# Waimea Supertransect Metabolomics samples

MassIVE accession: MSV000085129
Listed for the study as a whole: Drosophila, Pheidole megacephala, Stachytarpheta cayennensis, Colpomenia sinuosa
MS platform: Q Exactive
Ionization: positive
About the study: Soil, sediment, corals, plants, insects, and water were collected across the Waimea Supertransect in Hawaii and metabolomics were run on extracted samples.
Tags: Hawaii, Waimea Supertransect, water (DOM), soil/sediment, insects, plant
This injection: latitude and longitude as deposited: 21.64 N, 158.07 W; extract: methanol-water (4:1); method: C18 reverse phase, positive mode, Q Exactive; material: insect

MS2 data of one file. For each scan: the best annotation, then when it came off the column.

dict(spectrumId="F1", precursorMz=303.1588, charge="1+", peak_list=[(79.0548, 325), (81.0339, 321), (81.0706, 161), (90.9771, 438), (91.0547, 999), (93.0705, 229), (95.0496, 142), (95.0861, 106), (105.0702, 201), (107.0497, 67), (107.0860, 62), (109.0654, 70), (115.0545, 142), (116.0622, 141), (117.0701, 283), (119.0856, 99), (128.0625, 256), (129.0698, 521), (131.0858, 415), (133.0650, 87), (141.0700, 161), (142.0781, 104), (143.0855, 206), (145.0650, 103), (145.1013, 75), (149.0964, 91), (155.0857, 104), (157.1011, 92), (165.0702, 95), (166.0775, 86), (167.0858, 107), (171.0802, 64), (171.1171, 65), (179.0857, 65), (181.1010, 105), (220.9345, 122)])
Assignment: Ion formula C18H23O4+; adduct and structure open. Confidence 0.99. RT = 5.3 min.
Fragment ions: 181.1010 C14H13+ (C4H10O4 lost); 171.1171 C13H15+ (C5H8O4 lost); 171.0802 C12H11O+ (C6H12O3 lost); 167.0858 C13H11+ (C5H12O4 lost); 165.0702 C13H9+ (C5H14O4 lost); 157.1011 C12H13+ (C6H10O4 lost); 155.0857 C12H11+ (C6H12O4 lost); 149.0964 C10H13O+ (C8H10O3 lost); 145.1013 C11H13+ (C7H10O4 lost); 145.0650 C10H9O+ (C8H14O3 lost); 143.0855 C11H11+ (C7H12O4 lost); 142.0781 C11H10+•; 141.0700 C11H9+ (C7H14O4 lost); 133.0650 C9H9O+ (C9H14O3 lost); 131.0858 C10H11+ (C8H12O4 lost); 129.0698 C10H9+ (C8H14O4 lost); 128.0625 C10H8+•; 119.0856 C9H11+ (C9H12O4 lost); 117.0701 C9H9+ (C9H14O4 lost); 116.0622 C9H8+•; 115.0545 C9H7+ (C9H16O4 lost); 109.0654 C7H9O+ (C11H14O3 lost); 107.0860 C8H11+ (C10H12O4 lost); 107.0497 C7H7O+ (C11H16O3 lost); 105.0702 C8H9+ (C10H14O4 lost); 95.0861 C7H11+; 95.0496 C6H7O+; 93.0705 C7H9+; 91.0547 C7H7+; 81.0706 C6H9+; 81.0339 C5H5O+; 79.0548 C6H7+

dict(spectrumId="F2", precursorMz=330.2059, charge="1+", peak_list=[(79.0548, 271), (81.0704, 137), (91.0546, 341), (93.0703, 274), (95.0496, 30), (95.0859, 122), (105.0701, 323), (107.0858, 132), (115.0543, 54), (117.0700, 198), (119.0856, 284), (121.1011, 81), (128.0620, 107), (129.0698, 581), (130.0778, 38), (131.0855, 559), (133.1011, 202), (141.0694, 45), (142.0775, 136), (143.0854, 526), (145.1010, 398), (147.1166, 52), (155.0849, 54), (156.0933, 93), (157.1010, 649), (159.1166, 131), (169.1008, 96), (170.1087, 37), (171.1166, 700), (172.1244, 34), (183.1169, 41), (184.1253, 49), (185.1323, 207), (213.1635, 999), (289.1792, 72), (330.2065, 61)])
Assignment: Ion formula C20H28NO3+; adduct and structure open. Confidence 0.92. RT = 6.8 min.
Fragment ions: 330.2065 C20H28NO3+ (precursor); 289.1792 C18H25O3+ (C2H3N lost); 213.1635 C16H21+ (C4H7NO3 lost); 185.1323 C14H17+ (C6H11NO3 lost); 183.1169 C14H15+ (C6H13NO3 lost); 171.1166 C13H15+ (C7H13NO3 lost); 169.1008 C13H13+ (C7H15NO3 lost); 159.1166 C12H15+ (C8H13NO3 lost); 157.1010 C12H13+ (C8H15NO3 lost); 155.0849 C12H11+ (C8H17NO3 lost); 147.1166 C11H15+ (C9H13NO3 lost); 145.1010 C11H13+ (C9H15NO3 lost); 143.0854 C11H11+ (C9H17NO3 lost); 142.0775 C11H10+•; 141.0694 C11H9+ (C9H19NO3 lost); 133.1011 C10H13+ (C10H15NO3 lost); 131.0855 C10H11+ (C10H17NO3 lost); 129.0698 C10H9+; 128.0620 C10H8+•; 121.1011 C9H13+; 119.0856 C9H11+; 117.0700 C9H9+; 115.0543 C9H7+; 107.0858 C8H11+; 105.0701 C8H9+; 95.0859 C7H11+; 93.0703 C7H9+; 91.0546 C7H7+; 81.0704 C6H9+; 79.0548 C6H7+

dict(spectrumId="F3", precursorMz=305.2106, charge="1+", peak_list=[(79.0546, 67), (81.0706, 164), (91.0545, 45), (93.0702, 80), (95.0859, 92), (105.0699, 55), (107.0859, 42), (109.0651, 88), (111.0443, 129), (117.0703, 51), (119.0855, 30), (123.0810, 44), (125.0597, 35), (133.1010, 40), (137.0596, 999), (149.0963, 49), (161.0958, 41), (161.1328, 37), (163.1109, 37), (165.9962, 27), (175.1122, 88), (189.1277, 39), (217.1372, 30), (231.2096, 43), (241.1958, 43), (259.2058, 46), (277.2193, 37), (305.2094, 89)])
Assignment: Ion formula C19H29O3+; adduct and structure open. Confidence 0.98. RT = 5.4 min.
Fragment ions: 305.2094 C19H29O3+ (precursor); 259.2058 C18H27O+ (CH2O2 lost); 241.1958 C18H25+ (CH2O2 + H2O lost); 175.1122 C12H15O+ (C7H14O2 lost); 161.0958 C11H13O+ (C8H16O2 lost); 149.0963 C10H13O+ (C9H16O2 lost); 137.0596 C8H9O2+ (C11H20O lost); 133.1010 C10H13+ (C9H16O3 lost); 123.0810 C8H11O+ (C11H18O2 lost); 117.0703 C9H9+ (C10H20O3 lost); 111.0443 C6H7O2+ (C13H22O lost); 109.0651 C7H9O+ (C12H20O2 lost); 107.0859 C8H11+ (C11H18O3 lost); 105.0699 C8H9+; 95.0859 C7H11+; 93.0702 C7H9+; 91.0545 C7H7+; 81.0706 C6H9+; 79.0546 C6H7+

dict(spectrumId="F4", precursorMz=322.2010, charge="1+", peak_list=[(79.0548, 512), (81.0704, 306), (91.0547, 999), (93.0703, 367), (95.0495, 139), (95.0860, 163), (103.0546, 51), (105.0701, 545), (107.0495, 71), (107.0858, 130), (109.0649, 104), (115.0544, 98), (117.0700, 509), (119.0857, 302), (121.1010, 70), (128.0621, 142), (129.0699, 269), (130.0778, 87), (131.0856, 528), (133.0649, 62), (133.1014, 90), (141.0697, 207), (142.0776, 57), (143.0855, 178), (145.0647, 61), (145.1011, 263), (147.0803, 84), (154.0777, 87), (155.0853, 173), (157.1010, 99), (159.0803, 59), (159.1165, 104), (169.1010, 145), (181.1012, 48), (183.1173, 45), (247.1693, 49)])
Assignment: Ion formula C18H28NO4+; adduct and structure open. Confidence 0.99. RT = 5.7 min.
Fragment ions: 247.1693 C16H23O2+ (C2H5NO2 lost); 169.1010 C13H13+ (C5H15NO4 lost); 159.1165 C12H15+ (C6H13NO4 lost); 159.0803 C11H11O+ (C7H17NO3 lost); 157.1010 C12H13+ (C6H15NO4 lost); 155.0853 C12H11+ (C6H17NO4 lost); 147.0803 C10H11O+ (C8H17NO3 lost); 145.1011 C11H13+ (C7H15NO4 lost); 145.0647 C10H9O+ (C8H19NO3 lost); 143.0855 C11H11+ (C7H17NO4 lost); 141.0697 C11H9+ (C7H19NO4 lost); 133.1014 C10H13+ (C8H15NO4 lost); 133.0649 C9H9O+ (C9H19NO3 lost); 131.0856 C10H11+ (C8H17NO4 lost); 129.0699 C10H9+ (C8H19NO4 lost); 128.0621 C10H8+•; 121.1010 C9H13+; 119.0857 C9H11+; 117.0700 C9H9+; 115.0544 C9H7+; 109.0649 C7H9O+; 107.0858 C8H11+; 107.0495 C7H7O+; 105.0701 C8H9+; 103.0546 C8H7+; 95.0860 C7H11+; 95.0495 C6H7O+; 93.0703 C7H9+; 91.0547 C7H7+; 81.0704 C6H9+; 79.0548 C6H7+

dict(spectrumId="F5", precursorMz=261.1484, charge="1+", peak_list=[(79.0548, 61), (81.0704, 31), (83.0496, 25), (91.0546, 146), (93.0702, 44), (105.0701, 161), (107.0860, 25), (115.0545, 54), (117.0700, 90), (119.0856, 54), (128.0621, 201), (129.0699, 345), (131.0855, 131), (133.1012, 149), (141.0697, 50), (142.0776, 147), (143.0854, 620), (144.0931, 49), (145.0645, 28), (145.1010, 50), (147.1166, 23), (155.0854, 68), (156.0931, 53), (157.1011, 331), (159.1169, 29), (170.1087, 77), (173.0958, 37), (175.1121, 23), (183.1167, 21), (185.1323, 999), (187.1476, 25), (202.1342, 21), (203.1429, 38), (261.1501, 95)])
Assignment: Ion formula C16H21O3+; adduct and structure open. Confidence 0.99. RT = 5.9 min.
Fragment ions: 261.1501 C16H21O3+ (precursor); 185.1323 C14H17+ (C2H4O3 lost); 157.1011 C12H13+ (C4H8O3 lost); 155.0854 C12H11+ (C4H10O3 lost); 145.1010 C11H13+ (C5H8O3 lost); 143.0854 C11H11+ (C5H10O3 lost); 142.0776 C11H10+•; 141.0697 C11H9+ (C5H12O3 lost); 133.1012 C10H13+ (C6H8O3 lost); 131.0855 C10H11+ (C6H10O3 lost); 129.0699 C10H9+ (C6H12O3 lost); 128.0621 C10H8+•; 119.0856 C9H11+ (C7H10O3 lost); 117.0700 C9H9+ (C7H12O3 lost); 115.0545 C9H7+ (C7H14O3 lost); 105.0701 C8H9+ (C8H12O3 lost); 93.0702 C7H9+ (C9H12O3 lost); 91.0546 C7H7+ (C9H14O3 lost); 79.0548 C6H7+ (C10H14O3 lost)

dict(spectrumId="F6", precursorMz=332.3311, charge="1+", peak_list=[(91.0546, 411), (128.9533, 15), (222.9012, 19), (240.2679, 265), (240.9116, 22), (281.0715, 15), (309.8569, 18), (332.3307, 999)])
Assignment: [M]+ of C23H42N: Benzyl-dimethyl-tetradecylammonium, CCCCCCCCCCCCCC[N+](C)(C)Cc1ccccc1, or an isomer much like it. Likely class: Benzene and substituted derivatives. Confidence 0.90. RT = 5.5 min.
Fragment ions: 332.3307 C23H42N+ (precursor); 91.0546 C7H7+
Possible structures for C23H42N [M]+ (probability): 90% Benzyl-dimethyl-tetradecylammonium, CCCCCCCCCCCCCC[N+](C)(C)Cc1ccccc1; 10% something else

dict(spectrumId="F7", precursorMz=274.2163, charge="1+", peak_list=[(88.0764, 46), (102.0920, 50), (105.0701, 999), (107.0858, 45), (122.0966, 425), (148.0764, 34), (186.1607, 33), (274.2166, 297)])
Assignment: Ion formula C18H28NO+; adduct and structure open. Confidence 1.00. RT = 6.2 min.
Fragment ions: 274.2166 C18H28NO+ (precursor); 122.0966 C8H12N+ (C10H16O lost); 107.0858 C8H11+ (C10H17NO lost); 105.0701 C8H9+ (C10H19NO lost); 102.0920 C5H12NO+ (C13H16 lost); 88.0764 C4H10NO+ (C14H18 lost)

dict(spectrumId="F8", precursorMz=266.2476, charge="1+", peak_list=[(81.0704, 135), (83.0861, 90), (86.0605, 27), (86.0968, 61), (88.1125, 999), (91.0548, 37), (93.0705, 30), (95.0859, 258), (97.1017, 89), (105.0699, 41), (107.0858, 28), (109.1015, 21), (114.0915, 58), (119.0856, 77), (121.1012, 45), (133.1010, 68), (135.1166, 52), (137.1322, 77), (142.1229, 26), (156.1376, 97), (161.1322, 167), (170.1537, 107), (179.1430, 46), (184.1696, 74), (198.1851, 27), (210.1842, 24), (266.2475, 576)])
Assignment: Ion formula C17H32NO+; adduct and structure open. Confidence 0.98. RT = 6.7 min.
Fragment ions: 266.2475 C17H32NO+ (precursor); 184.1696 C11H22NO+ (C6H10 lost); 179.1430 C12H19O+ (C5H13N lost); 170.1537 C10H20NO+ (C7H12 lost); 156.1376 C9H18NO+ (C8H14 lost); 137.1322 C10H17+ (C7H15NO lost); 135.1166 C10H15+ (C7H17NO lost); 133.1010 C10H13+ (C7H19NO lost); 121.1012 C9H13+ (C8H19NO lost); 119.0856 C9H11+ (C8H21NO lost); 114.0915 C6H12NO+ (C11H20 lost); 105.0699 C8H9+ (C9H23NO lost); 97.1017 C7H13+ (C10H19NO lost); 95.0859 C7H11+ (C10H21NO lost); 88.1125 C5H14N+ (C12H18O lost); 86.0968 C5H12N+ (C12H20O lost); 83.0861 C6H11+ (C11H21NO lost); 81.0704 C6H9+ (C11H23NO lost)

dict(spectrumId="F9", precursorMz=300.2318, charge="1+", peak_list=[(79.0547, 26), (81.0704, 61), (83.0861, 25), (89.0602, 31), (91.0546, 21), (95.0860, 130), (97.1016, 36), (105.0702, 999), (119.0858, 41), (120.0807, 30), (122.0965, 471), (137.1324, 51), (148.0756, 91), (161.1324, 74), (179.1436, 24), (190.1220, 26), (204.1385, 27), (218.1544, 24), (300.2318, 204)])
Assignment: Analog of FA 16:2 amide of phenethylamine; mass difference -56.0626, -C4H8. Formula C20H29NO, [M+H]+. Likely change: C4H8 fewer (shorter chain). RT = 6.6 min.
Fragment ions: 300.2318 C20H30NO+ (precursor); 218.1544 C14H20NO+ (C6H10 lost); 204.1385 C13H18NO+ (C7H12 lost); 190.1220 C12H16NO+ (C8H14 lost); 179.1436 C12H19O+ (C8H11N lost); 161.1324 C12H17+ (C8H13NO lost); 148.0756 C9H10NO+ (C11H20 lost); 137.1324 C10H17+ (C10H13NO lost); 122.0965 C8H12N+ (C12H18O lost); 120.0807 C8H10N+ (C12H20O lost); 119.0858 C9H11+ (C11H19NO lost); 105.0702 C8H9+ (C12H21NO lost); 97.1016 C7H13+; 95.0860 C7H11+; 91.0546 C7H7+; 83.0861 C6H11+; 81.0704 C6H9+; 79.0547 C6H7+

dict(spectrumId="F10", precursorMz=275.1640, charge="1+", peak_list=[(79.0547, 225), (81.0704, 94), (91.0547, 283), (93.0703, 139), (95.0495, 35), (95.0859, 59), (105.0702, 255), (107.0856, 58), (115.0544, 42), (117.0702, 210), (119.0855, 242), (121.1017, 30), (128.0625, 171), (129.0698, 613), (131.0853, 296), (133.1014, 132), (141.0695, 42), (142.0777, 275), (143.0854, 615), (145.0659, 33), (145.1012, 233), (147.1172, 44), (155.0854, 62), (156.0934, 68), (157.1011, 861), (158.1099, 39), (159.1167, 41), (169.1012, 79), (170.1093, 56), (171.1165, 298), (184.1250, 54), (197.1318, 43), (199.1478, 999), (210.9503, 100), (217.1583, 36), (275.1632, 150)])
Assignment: Ion formula C17H23O3+; adduct and structure open. Confidence 0.99. RT = 6.3 min.
Fragment ions: 275.1632 C17H23O3+ (precursor); 199.1478 C15H19+ (C2H4O3 lost); 197.1318 C15H17+ (C2H6O3 lost); 171.1165 C13H15+ (C4H8O3 lost); 169.1012 C13H13+ (C4H10O3 lost); 159.1167 C12H15+ (C5H8O3 lost); 157.1011 C12H13+ (C5H10O3 lost); 155.0854 C12H11+ (C5H12O3 lost); 147.1172 C11H15+ (C6H8O3 lost); 145.1012 C11H13+ (C6H10O3 lost); 143.0854 C11H11+ (C6H12O3 lost); 142.0777 C11H10+•; 141.0695 C11H9+ (C6H14O3 lost); 133.1014 C10H13+ (C7H10O3 lost); 131.0853 C10H11+ (C7H12O3 lost); 129.0698 C10H9+ (C7H14O3 lost); 128.0625 C10H8+•; 119.0855 C9H11+ (C8H12O3 lost); 117.0702 C9H9+ (C8H14O3 lost); 115.0544 C9H7+ (C8H16O3 lost); 107.0856 C8H11+ (C9H12O3 lost); 105.0702 C8H9+ (C9H14O3 lost); 95.0859 C7H11+ (C10H12O3 lost); 93.0703 C7H9+ (C10H14O3 lost); 91.0547 C7H7+ (C10H16O3 lost); 81.0704 C6H9+ (C11H14O3 lost); 79.0547 C6H7+ (C11H16O3 lost)

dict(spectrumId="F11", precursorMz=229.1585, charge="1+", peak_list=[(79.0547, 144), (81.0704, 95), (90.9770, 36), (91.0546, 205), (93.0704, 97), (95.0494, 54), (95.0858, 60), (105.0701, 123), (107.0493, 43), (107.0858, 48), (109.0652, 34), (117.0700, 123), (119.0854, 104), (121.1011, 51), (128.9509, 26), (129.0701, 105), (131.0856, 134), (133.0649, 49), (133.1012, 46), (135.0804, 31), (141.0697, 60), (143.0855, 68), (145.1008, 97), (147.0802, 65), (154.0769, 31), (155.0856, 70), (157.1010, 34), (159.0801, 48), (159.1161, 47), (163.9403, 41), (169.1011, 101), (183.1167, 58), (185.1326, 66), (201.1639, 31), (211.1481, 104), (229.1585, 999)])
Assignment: Ion formula C16H21O+; adduct and structure open. Confidence 1.00. RT = 5.7 min.
Fragment ions: 229.1585 C16H21O+ (precursor); 211.1481 C16H19+ (H2O lost); 201.1639 C15H21+ (CO lost); 185.1326 C14H17+ (C2H4O lost); 183.1167 C14H15+ (C2H6O lost); 169.1011 C13H13+ (C3H8O lost); 159.1161 C12H15+ (C4H6O lost); 159.0801 C11H11O+ (C5H10 lost); 157.1010 C12H13+ (C4H8O lost); 155.0856 C12H11+ (C4H10O lost); 147.0802 C10H11O+ (C6H10 lost); 145.1008 C11H13+ (C5H8O lost); 143.0855 C11H11+ (C5H10O lost); 141.0697 C11H9+ (C5H12O lost); 135.0804 C9H11O+ (C7H10 lost); 133.1012 C10H13+ (C6H8O lost); 133.0649 C9H9O+ (C7H12 lost); 131.0856 C10H11+ (C6H10O lost); 129.0701 C10H9+ (C6H12O lost); 121.1011 C9H13+ (C7H8O lost); 119.0854 C9H11+ (C7H10O lost); 117.0700 C9H9+ (C7H12O lost); 109.0652 C7H9O+ (C9H12 lost); 107.0858 C8H11+ (C8H10O lost); 107.0493 C7H7O+ (C9H14 lost); 105.0701 C8H9+ (C8H12O lost); 95.0858 C7H11+ (C9H10O lost); 95.0494 C6H7O+ (C10H14 lost); 93.0704 C7H9+ (C9H12O lost); 91.0546 C7H7+ (C9H14O lost); 81.0704 C6H9+ (C10H12O lost); 79.0547 C6H7+ (C10H14O lost)

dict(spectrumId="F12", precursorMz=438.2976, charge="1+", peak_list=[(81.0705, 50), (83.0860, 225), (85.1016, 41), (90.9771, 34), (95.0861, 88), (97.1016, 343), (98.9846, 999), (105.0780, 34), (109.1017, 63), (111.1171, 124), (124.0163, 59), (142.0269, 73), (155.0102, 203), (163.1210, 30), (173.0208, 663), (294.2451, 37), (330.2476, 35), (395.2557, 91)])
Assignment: Ion formula C21H45NO6P+; adduct and structure open. Likely class: Glycerophospholipids. Confidence 1.00. RT = 5.5 min.
Fragment ions: 395.2557 C19H40O6P+ (C2H5N lost); 173.0208 C3H10O6P+; 155.0102 C3H8O5P+; 142.0269 C2H9NO4P+; 124.0163 C2H7NO3P+; 111.1171 C8H15+; 109.1017 C8H13+; 98.9846 H4O4P+; 97.1016 C7H13+; 95.0861 C7H11+; 85.1016 C6H13+; 83.0860 C6H11+; 81.0705 C6H9+

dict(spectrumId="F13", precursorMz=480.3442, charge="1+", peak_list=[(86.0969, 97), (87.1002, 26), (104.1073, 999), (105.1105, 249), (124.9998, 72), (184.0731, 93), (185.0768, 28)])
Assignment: Ion formula C24H51NO6P+; adduct and structure open. Likely class: Glycerophospholipids. Confidence 1.00. RT = 5.5 min.
Fragment ions: 184.0731 C5H15NO4P+; 124.9998 C2H6O4P+; 104.1073 C5H14NO+; 86.0969 C5H12N+

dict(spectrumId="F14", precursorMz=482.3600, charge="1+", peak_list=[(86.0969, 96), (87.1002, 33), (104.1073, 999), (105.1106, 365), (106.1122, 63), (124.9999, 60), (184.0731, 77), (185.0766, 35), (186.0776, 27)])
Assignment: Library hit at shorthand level: LPC O-16:0 | C24H52NO6P | [M+H]+. The spectrum gives chain length, not branching or attachment site. (ether lysophosphatidylcholine). RT = 6.0 min.
Fragment ions: 184.0731 C5H15NO4P+; 124.9999 C2H6O4P+; 104.1073 C5H14NO+; 86.0969 C5H12N+

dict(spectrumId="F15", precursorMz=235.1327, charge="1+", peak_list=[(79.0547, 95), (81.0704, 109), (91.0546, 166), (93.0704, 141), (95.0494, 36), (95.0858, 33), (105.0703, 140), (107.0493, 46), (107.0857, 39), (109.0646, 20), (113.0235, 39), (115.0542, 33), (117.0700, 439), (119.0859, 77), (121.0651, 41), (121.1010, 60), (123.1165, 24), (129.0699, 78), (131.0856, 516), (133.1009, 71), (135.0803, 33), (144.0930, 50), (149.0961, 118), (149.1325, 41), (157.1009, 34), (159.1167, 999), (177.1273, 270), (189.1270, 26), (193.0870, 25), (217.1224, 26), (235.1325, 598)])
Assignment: Ion formula C14H19O3+; adduct and structure open. Confidence 0.99. RT = 5.5 min.
Fragment ions: 235.1325 C14H19O3+ (precursor); 177.1273 C12H17O+ (C2H2O2 lost); 159.1167 C12H15+ (C2H4O3 lost); 149.1325 C11H17+ (C3H2O3 lost); 149.0961 C10H13O+ (C4H6O2 lost); 133.1009 C10H13+ (C4H6O3 lost); 131.0856 C10H11+ (C4H8O3 lost); 129.0699 C10H9+ (C4H10O3 lost); 121.1010 C9H13+ (C5H6O3 lost); 121.0651 C8H9O+ (C6H10O2 lost); 119.0859 C9H11+ (C5H8O3 lost); 117.0700 C9H9+ (C5H10O3 lost); 107.0493 C7H7O+ (C7H12O2 lost); 105.0703 C8H9+ (C6H10O3 lost); 93.0704 C7H9+ (C7H10O3 lost); 91.0546 C7H7+ (C7H12O3 lost); 81.0704 C6H9+ (C8H10O3 lost); 79.0547 C6H7+ (C8H12O3 lost)

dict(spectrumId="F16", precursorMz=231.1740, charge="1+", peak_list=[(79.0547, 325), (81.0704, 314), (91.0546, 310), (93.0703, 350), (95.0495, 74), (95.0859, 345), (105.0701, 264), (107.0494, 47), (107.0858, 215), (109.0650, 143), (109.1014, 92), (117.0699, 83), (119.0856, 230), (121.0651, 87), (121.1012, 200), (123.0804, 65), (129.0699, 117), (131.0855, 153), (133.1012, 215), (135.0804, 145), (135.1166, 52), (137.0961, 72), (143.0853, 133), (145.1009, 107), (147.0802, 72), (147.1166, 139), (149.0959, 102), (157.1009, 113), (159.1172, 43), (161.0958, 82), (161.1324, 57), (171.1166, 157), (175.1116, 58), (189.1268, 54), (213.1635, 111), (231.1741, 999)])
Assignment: Level 3: related to the [M+H-H2O]+ ion of FA 18:4+1O, CCC=CCC1C(=O)C=CC1CCCCCCCC(=O)O, with -C2H4O (-44.0262 Da). Ion formula C16H23O+. The link is tentative. RT = 6.8 min.
Fragment ions: 231.1741 C16H23O+ (precursor); 213.1635 C16H21+ (H2O lost); 175.1116 C12H15O+ (C4H8 lost); 171.1166 C13H15+ (C3H8O lost); 161.1324 C12H17+ (C4H6O lost); 161.0958 C11H13O+ (C5H10 lost); 159.1172 C12H15+ (C4H8O lost); 157.1009 C12H13+ (C4H10O lost); 149.0959 C10H13O+ (C6H10 lost); 147.1166 C11H15+ (C5H8O lost); 147.0802 C10H11O+ (C6H12 lost); 145.1009 C11H13+ (C5H10O lost); 143.0853 C11H11+ (C5H12O lost); 135.1166 C10H15+ (C6H8O lost); 135.0804 C9H11O+ (C7H12 lost); 133.1012 C10H13+ (C6H10O lost); 131.0855 C10H11+ (C6H12O lost); 129.0699 C10H9+ (C6H14O lost); 123.0804 C8H11O+ (C8H12 lost); 121.1012 C9H13+ (C7H10O lost); 121.0651 C8H9O+ (C8H14 lost); 119.0856 C9H11+ (C7H12O lost); 117.0699 C9H9+ (C7H14O lost); 109.1014 C8H13+ (C8H10O lost); 109.0650 C7H9O+ (C9H14 lost); 107.0858 C8H11+ (C8H12O lost); 107.0494 C7H7O+ (C9H16 lost); 105.0701 C8H9+ (C8H14O lost); 95.0859 C7H11+ (C9H12O lost); 95.0495 C6H7O+ (C10H16 lost); 93.0703 C7H9+ (C9H14O lost); 91.0546 C7H7+ (C9H16O lost); 81.0704 C6H9+ (C10H14O lost); 79.0547 C6H7+ (C10H16O lost)

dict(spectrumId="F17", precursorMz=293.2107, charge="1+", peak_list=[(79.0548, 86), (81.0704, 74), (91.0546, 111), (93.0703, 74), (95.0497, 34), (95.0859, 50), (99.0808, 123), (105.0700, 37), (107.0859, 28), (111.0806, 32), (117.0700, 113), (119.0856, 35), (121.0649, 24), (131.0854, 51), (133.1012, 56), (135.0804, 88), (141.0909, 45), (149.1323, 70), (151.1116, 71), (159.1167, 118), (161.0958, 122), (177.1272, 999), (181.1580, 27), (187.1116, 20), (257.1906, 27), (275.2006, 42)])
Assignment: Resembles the [M+H]+ spectrum of FA 18:3;O (m/z 295.2268); the precursor differs by -H2. Ion C18H29O3+, neutral C18H28O3. The link is tentative. RT = 6.0 min.
Fragment ions: 275.2006 C18H27O2+ (H2O lost); 177.1272 C12H17O+ (C6H12O2 lost); 161.0958 C11H13O+ (C7H16O2 lost); 159.1167 C12H15+ (C6H14O3 lost); 151.1116 C10H15O+ (C8H14O2 lost); 149.1323 C11H17+ (C7H12O3 lost); 141.0909 C8H13O2+ (C10H16O lost); 135.0804 C9H11O+ (C9H18O2 lost); 133.1012 C10H13+ (C8H16O3 lost); 131.0854 C10H11+ (C8H18O3 lost); 119.0856 C9H11+ (C9H18O3 lost); 117.0700 C9H9+ (C9H20O3 lost); 107.0859 C8H11+ (C10H18O3 lost); 105.0700 C8H9+ (C10H20O3 lost); 99.0808 C6H11O+ (C12H18O2 lost); 95.0859 C7H11+ (C11H18O3 lost); 95.0497 C6H7O+ (C12H22O2 lost); 93.0703 C7H9+; 91.0546 C7H7+; 81.0704 C6H9+; 79.0548 C6H7+
